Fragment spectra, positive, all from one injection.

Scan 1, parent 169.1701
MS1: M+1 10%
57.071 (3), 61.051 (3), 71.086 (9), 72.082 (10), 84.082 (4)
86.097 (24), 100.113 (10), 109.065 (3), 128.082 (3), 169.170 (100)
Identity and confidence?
The ion is C10H21N2+. Confidence 0.99. It comes off at 4.1 min.
Peak formulas, by exact mass: 169.170 C10H21N2+ (precursor); 100.113 C6H14N+ loss of C4H7N; 86.097 C5H12N+ loss of C5H9N; 84.082 C5H10N+ loss of C5H11N; 72.082 C4H10N+ loss of C6H11N; 71.086 C5H11+ loss of C5H10N2; 57.071 C4H9+ loss of C6H12N2

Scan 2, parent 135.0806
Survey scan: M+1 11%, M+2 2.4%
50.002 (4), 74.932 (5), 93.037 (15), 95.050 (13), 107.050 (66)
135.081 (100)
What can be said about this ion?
The ion is C9H11O+. Confidence 1.00. It comes off at 4.1 min.
Peak formulas, by exact mass: 135.081 C9H11O+ (precursor); 107.050 C7H7O+ loss of C2H4; 95.050 C6H7O+ loss of C3H4
Ranked candidates: 1-phenoxypropan-2-ol, CC(O)COc1ccccc1 as [M+H-H2O]+ 15%; anol, CC=Cc1ccc(O)cc1 as [M+H]+ 5%; other 80%

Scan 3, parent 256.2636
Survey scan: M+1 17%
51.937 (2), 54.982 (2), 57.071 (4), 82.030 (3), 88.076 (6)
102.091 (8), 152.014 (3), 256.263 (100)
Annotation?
The ion is C16H34NO+. Confidence 0.99. It comes off at 4.1 min.
Peak formulas, by exact mass: 256.263 C16H34NO+ (precursor); 102.091 C5H12NO+ loss of C11H22; 88.076 C4H10NO+ loss of C12H24; 57.071 C4H9+ loss of C12H25NO
Ranked candidates for C16H33NO [M+H]+: 4-Dodecylmorpholine, CCCCCCCCCCCCN1CCOCC1 28%; Palmitamide, CCCCCCCCCCCCCCCC(N)=O 14%; other 58%

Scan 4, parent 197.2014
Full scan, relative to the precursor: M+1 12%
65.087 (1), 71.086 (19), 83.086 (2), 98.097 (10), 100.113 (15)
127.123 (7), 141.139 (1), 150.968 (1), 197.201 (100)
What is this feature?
The ion is C12H25N2+. Confidence 0.99. It comes off at 4.1 min.
Peak formulas, by exact mass: 197.201 C12H25N2+ (precursor); 141.139 C8H17N2+ loss of C4H8; 127.123 C7H15N2+ loss of C5H10; 100.113 C6H14N+ loss of C6H11N; 98.097 C6H12N+ loss of C6H13N; 83.086 C6H11+ loss of C6H14N2; 71.086 C5H11+ loss of C7H14N2

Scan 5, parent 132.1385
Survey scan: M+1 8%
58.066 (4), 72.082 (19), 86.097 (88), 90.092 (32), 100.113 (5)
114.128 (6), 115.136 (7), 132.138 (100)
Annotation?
The ion is C7H18NO+. Likely class: Organonitrogen compounds. Confidence 1.00. It comes off at 4.1 min.
Peak formulas, by exact mass: 132.138 C7H18NO+ (precursor); 114.128 C7H16N+ loss of H2O; 100.113 C6H14N+ loss of CH4O; 90.092 C4H12NO+ loss of C3H6; 86.097 C5H12N+ loss of C2H6O; 72.082 C4H10N+ loss of C3H8O; 58.066 C3H8N+ loss of C4H10O

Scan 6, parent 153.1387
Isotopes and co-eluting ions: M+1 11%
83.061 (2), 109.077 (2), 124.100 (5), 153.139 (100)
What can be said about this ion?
The ion is C9H17N2+. Confidence 1.00. It comes off at 4.2 min.
Peak formulas, by exact mass: 153.139 C9H17N2+ (precursor); 109.077 C6H9N2+ loss of C3H8; 83.061 C4H7N2+ loss of C5H10

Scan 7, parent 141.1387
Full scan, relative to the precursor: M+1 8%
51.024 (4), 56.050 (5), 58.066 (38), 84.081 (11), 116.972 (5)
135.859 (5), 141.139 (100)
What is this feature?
The ion is C8H17N2+. Confidence 1.00. It comes off at 4.2 min.
Peak formulas, by exact mass: 141.139 C8H17N2+ (precursor); 84.081 C5H10N+ loss of C3H7N; 58.066 C3H8N+ loss of C5H9N; 56.050 C3H6N+ loss of C5H11N; 51.024 C4H3+ loss of C4H14N2

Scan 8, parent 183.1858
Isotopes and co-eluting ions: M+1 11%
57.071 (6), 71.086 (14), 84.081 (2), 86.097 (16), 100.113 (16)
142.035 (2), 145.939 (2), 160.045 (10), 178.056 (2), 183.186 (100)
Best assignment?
The ion is C11H23N2+. Confidence 0.99. It comes off at 4.2 min.
Peak formulas, by exact mass: 183.186 C11H23N2+ (precursor); 100.113 C6H14N+ loss of C5H9N; 86.097 C5H12N+ loss of C6H11N; 84.081 C5H10N+ loss of C6H13N; 71.086 C5H11+ loss of C6H12N2; 57.071 C4H9+ loss of C7H14N2

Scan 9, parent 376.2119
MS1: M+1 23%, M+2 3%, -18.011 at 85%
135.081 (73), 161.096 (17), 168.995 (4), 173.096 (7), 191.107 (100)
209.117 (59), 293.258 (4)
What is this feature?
[M+NH4]+ of Bisphenol A (2,3-dihydroxypropyl) glycidyl ether (C21H26O5); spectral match. CC(C)(c1ccc(OCC(O)CO)cc1)c1ccc(OCC2CO2)cc1. It comes off at 4.2 min.
Peak formulas, by exact mass: 209.117 C12H17O3+ (*C(C)(C)c1ccc(OCC(O)CO)cc1); 191.107 C12H15O2+ (*C(C)(C)c1ccc(OCC2CO2)cc1); 173.096 C12H13O+; 161.096 C11H13O+; 135.081 C9H11O+

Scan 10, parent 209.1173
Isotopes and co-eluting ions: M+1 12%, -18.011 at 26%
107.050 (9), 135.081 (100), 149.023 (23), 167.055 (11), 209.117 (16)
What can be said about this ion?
The ion is C12H17O3+. Possibly formed in the source. Confidence 0.99. It comes off at 4.2 min.
Peak formulas, by exact mass: 209.117 C12H17O3+ (precursor); 135.081 C9H11O+ loss of C3H6O2; 107.050 C7H7O+ loss of C5H10O2

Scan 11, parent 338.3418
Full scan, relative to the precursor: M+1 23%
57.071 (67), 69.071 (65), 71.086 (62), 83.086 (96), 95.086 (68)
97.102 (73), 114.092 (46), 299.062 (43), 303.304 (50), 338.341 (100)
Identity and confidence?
[M+H]+ of C22H43NO. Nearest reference: FA 22:1 amide; the fit is partial. It comes off at 4.2 min.
Peak formulas, by exact mass: 338.341 C22H44NO+ (precursor); 114.092 C6H12NO+; 97.102 C7H13+; 95.086 C7H11+; 83.086 C6H11+; 71.086 C5H11+; 69.071 C5H9+; 57.071 C4H9+

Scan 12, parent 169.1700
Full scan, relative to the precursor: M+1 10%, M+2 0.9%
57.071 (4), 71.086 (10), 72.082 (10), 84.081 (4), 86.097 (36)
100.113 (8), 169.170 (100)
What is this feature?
The ion is C10H21N2+. Confidence 0.99. It comes off at 4.2 min.
Peak formulas, by exact mass: 169.170 C10H21N2+ (precursor); 100.113 C6H14N+ loss of C4H7N; 86.097 C5H12N+ loss of C5H9N; 84.081 C5H10N+ loss of C5H11N; 72.082 C4H10N+ loss of C6H11N; 71.086 C5H11+ loss of C5H10N2; 57.071 C4H9+ loss of C6H12N2

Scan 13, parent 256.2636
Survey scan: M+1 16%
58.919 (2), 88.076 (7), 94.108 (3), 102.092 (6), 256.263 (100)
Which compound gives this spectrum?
The ion is C16H34NO+. Confidence 1.00. It comes off at 4.3 min.
Peak formulas, by exact mass: 256.263 C16H34NO+ (precursor); 102.092 C5H12NO+ loss of C11H22; 88.076 C4H10NO+ loss of C12H24
Ranked candidates for C16H33NO [M+H]+: Palmitamide, CCCCCCCCCCCCCCCC(N)=O 36%; other 64%

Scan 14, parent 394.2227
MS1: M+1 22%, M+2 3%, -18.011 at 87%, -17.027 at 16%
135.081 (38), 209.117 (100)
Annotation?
[M+NH4]+ of C21H28O6: Bisphenol A bis(2,3-dihydroxypropyl) ether, CC(C)(c1ccc(OCC(O)CO)cc1)c1ccc(OCC(O)CO)cc1. Confidence 0.93. It comes off at 4.3 min.
Peak formulas, by exact mass: 209.117 C12H17O3+ (*C(C)(C)c1ccc(OCC(O)CO)cc1); 135.081 C9H11O+
Ranked candidates for C21H28O6 [M+NH4]+: Bisphenol A bis(2,3-dihydroxypropyl) ether, CC(C)(c1ccc(OCC(O)CO)cc1)c1ccc(OCC(O)CO)cc1 93%; other 7%

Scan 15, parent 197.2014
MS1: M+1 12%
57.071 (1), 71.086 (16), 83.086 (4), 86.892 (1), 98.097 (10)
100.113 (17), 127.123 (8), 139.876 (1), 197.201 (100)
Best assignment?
The ion is C12H25N2+. Confidence 0.99. It comes off at 4.3 min.
Peak formulas, by exact mass: 197.201 C12H25N2+ (precursor); 127.123 C7H15N2+ loss of C5H10; 100.113 C6H14N+ loss of C6H11N; 98.097 C6H12N+ loss of C6H13N; 83.086 C6H11+ loss of C6H14N2; 71.086 C5H11+ loss of C7H14N2; 57.071 C4H9+ loss of C8H16N2

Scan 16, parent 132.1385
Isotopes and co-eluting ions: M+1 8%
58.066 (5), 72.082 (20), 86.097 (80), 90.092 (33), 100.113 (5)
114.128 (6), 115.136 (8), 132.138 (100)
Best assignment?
The ion is C7H18NO+. Confidence 1.00. It comes off at 4.3 min.
Peak formulas, by exact mass: 132.138 C7H18NO+ (precursor); 114.128 C7H16N+ loss of H2O; 100.113 C6H14N+ loss of CH4O; 90.092 C4H12NO+ loss of C3H6; 86.097 C5H12N+ loss of C2H6O; 72.082 C4H10N+ loss of C3H8O; 58.066 C3H8N+ loss of C4H10O

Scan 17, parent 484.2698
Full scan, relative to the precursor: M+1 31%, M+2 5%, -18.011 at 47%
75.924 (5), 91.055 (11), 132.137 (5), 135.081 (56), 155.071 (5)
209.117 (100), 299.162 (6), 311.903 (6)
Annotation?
Likely formula C28H34O6 ([M+NH4]+, ion C28H38NO6+). Confidence 0.99. It comes off at 4.3 min.
Peak formulas, by exact mass: 209.117 C12H17O3+; 155.071 C8H11O3+; 135.081 C9H11O+; 91.055 C7H7+
Ranked candidates for C28H34O6 [M+NH4]+: CC(C)(c1ccc(OCC(O)CO)cc1)c1ccc(OCC(O)COCc2ccccc2)cc1 (in silico) 22%; other 78%

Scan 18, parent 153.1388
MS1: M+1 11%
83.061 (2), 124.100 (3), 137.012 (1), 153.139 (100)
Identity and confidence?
The ion is C9H17N2+. Confidence 0.99. It comes off at 4.3 min.
Peak formulas, by exact mass: 153.139 C9H17N2+ (precursor); 83.061 C4H7N2+ loss of C5H10

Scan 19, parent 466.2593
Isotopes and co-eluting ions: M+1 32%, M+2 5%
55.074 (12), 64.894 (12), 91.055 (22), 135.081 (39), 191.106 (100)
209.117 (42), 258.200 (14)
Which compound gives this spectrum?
Likely formula C28H32O5 ([M+NH4]+, ion C28H36NO5+). Confidence 0.92. It comes off at 4.3 min.
Peak formulas, by exact mass: 258.200 C18H26O+•; 209.117 C12H17O3+; 191.106 C12H15O2+; 135.081 C9H11O+; 91.055 C7H7+
Ranked candidates for C28H32O5 [M+NH4]+: CC(C)(c1ccc(OCC(O)COCc2ccccc2)cc1)c1ccc(OCC2CO2)cc1 (in silico) 19%; other 81%

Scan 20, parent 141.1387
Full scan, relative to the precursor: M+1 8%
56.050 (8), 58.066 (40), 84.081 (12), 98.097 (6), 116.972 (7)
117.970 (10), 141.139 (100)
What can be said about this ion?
The ion is C8H17N2+. Confidence 1.00. It comes off at 4.3 min.
Peak formulas, by exact mass: 141.139 C8H17N2+ (precursor); 98.097 C6H12N+ loss of C2H5N; 84.081 C5H10N+ loss of C3H7N; 58.066 C3H8N+ loss of C5H9N; 56.050 C3H6N+ loss of C5H11N

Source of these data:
Source: Homo sapiens
Acquired on: Thermo Scientific Q Exactive Orbitrap
Sample: time: run-in start (before transplantation); material: cerebrospinal fluid; clinical group: secondary progressive multiple sclerosis; method: lipidomics positive mode; treatment: intracerebroventricular transplantation of allogeneic neural stem cells; time group: START
Dataset: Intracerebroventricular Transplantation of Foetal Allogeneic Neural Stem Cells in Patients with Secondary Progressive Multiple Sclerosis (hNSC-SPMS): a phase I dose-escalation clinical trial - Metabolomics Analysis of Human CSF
